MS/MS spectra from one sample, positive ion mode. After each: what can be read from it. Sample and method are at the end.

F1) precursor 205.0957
91.0540 4 C7H7+
102.0465 5
105.0644 4
115.0539 29 C9H7+ loss of C2H6N2O2
116.0582 9
117.0575 29 C8H7N+•
118.0651 100 C8H8N+ loss of C3H5NO2
119.0675 23
130.0638 27 C9H8N+ loss of C2H5NO2
130.0896 4
132.0802 29 C9H10N+ loss of C2H3NO2
133.0813 14
140.1764 4
141.0564 6
142.0646 28 C10H8N+ loss of CH5NO2
143.0726 58 C10H9N+•
144.0787 53
145.0820 8
146.0595 97 C9H8NO+ loss of C2H5NO
147.0632 17
155.0611 6
159.0907 15 C10H11N2+ loss of CH2O2
160.0738 5
161.0834 5
170.0589 22 C11H8NO+ loss of H2O + NH3
171.0597 5
188.0692 19 C11H10NO2+ loss of NH3
189.0735 5
Identity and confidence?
Formula C11H12N2O2, ion [M+H]+. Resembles Tryptophan (NC(Cc1c[nH]c2ccccc12)C(=O)O) but not peak for peak; possibly an isomer. RT 0.7 min.

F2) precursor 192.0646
51.0749 5
90.9009 5
96.9433 5
98.9558 5
103.9772 5
111.9272 5
114.0931 6
117.0570 12 C8H7N+•
118.0641 31 C8H8N+ loss of C2H2O3
119.0479 14 C8H7O+ loss of C2H3NO2
119.0667 7
120.0537 7
128.0526 8
129.0510 5
131.8936 6
131.9370 5
133.0536 6
134.0620 7
135.0466 10
145.0544 5
146.0589 100 C9H8NO+ loss of CH2O2
147.0643 14
149.1673 5
151.8645 6
151.8890 5
155.0260 7
170.8362 7
170.9245 6
Which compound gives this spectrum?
Likely formula C10H9NO3 ([M+H]+, ion C10H10NO3+). Estimated probability 0.90. RT 1.6 min.

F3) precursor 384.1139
129.0996 3
136.0614 13 C5H6N5+
137.0591 2
148.0592 7 C5H10NO4+
162.0768 17 C7H8N5+
188.0560 16 C8H6N5O+
192.0522 12
206.0671 11 C8H8N5O2+
216.0489 3 C8H10NO6+
234.0605 12
252.0717 100 C9H10N5O4+
253.0736 6
384.1118 2 precursor
Identity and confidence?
Tentative: S-N6-succinyladenosine (C14H17N5O8, [M+H]+), C1(CO)OC(n2cnc3c(NC(CC(=O)O)C(=O)O)ncnc32)C(O)C1O, or a close isomer. RT 0.6 min.

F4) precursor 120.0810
91.0545 33 C7H7+ loss of CH3N
92.0559 6
93.0583 7
94.0818 4
102.0458 19 C8H6+•
102.8570 4
103.0535 100 C8H7+ loss of NH3
104.0568 17
117.0576 6
118.0632 21
120.0819 5
Best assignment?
The ion is C8H10N+. Estimated probability 1.00. RT 0.6 min.

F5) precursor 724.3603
110.0706 27 C5H8N3+
120.0816 40
129.1010 100
155.0798 27 C5H9N5O+•
169.0971 17
171.1491 35 C9H19N2O+
186.1226 73 C8H16N3O2+
199.0780 18
199.1417 20
215.1466 17
217.0858 17
235.1132 23
260.1955 43 C12H26N3O3+
283.1754 99
284.1790 37
285.0193 16
414.2716 68
415.2706 41
416.6892 18
430.2432 19
439.2375 16
470.2989 19
667.8016 20
668.3255 22 C38H43FN5O5+ loss of C2H4N2
668.8275 17
702.8531 16
721.4209 19
724.3588 82 precursor
Identity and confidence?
Formula C40H46FN7O5 ([M+H]+), rings plus double bonds: 21. No structure assigned. RT 3.5 min.

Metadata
Source: Homo sapiens
MS platform: maXis
Study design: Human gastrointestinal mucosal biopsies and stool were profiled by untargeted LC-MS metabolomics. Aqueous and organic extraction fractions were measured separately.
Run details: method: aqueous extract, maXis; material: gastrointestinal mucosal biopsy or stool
Title: Human dataset
Keywords: Human, Gastrointestinal tract
